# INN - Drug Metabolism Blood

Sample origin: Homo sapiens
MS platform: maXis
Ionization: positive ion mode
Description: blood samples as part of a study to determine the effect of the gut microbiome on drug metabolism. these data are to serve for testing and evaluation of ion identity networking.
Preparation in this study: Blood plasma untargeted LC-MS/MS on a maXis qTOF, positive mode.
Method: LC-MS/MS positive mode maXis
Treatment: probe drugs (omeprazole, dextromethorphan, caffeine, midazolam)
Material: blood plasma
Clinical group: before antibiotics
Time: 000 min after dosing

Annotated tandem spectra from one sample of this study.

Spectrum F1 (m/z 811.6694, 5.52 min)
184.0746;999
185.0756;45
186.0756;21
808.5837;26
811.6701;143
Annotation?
Level 3: SM 42:3;O2 | C47H91N2O6P | [M+H]+.

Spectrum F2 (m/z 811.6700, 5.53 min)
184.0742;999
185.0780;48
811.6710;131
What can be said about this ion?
Lipid: SM 42:3;O2 (C47H91N2O6P, [M+H]+).

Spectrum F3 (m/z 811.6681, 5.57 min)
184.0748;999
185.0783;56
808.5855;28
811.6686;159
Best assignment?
[M+H]+ of SM 42:3;O2, C47H91N2O6P (rule-based lipid annotation).

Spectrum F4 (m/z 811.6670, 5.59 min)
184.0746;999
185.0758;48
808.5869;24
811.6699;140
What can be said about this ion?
[M+H]+ of SM 42:3;O2, C47H91N2O6P (rule-based lipid annotation).

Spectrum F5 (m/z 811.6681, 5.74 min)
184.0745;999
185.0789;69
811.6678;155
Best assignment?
SM 42:3;O2, C47H91N2O6P, [M+H]+; sphingomyelin by its class-specific fragments.

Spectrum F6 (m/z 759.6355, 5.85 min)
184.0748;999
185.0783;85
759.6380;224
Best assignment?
[M+H]+ of SM 38:1;O2, C43H87N2O6P.

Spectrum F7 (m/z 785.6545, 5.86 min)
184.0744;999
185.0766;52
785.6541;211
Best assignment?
[M+H]+ of SM 40:2;O2, C45H89N2O6P.

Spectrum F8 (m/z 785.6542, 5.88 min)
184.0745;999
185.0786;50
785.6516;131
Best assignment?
SM 40:2;O2, C45H89N2O6P, [M+H]+; sphingomyelin by its class-specific fragments.

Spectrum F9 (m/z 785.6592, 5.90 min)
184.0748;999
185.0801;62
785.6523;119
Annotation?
[M+H]+ of SM 40:2;O2, C45H89N2O6P.

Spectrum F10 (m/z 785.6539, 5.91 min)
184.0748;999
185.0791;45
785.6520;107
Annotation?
Fragments are those of a sphingomyelin. Mass fits SM 40:2;O2, C45H89N2O6P, as [M+H]+. Only the total of carbons and double bonds is known.

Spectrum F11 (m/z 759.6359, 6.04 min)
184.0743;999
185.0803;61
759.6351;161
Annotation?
Fragments are those of a sphingomyelin. Mass fits SM 38:1;O2, C43H87N2O6P, as [M+H]+.

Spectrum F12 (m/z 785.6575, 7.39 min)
81.0330;65 (C5H5O+)
118.9724;52
125.0083;64
184.0737;999
280.8682;56
371.8249;57
623.5432;87
739.5175;60
782.1990;79
785.6532;106 (precursor)
Annotation?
sphingomyelin; SM 40:2;O2; C45H89N2O6P; [M+H]+.
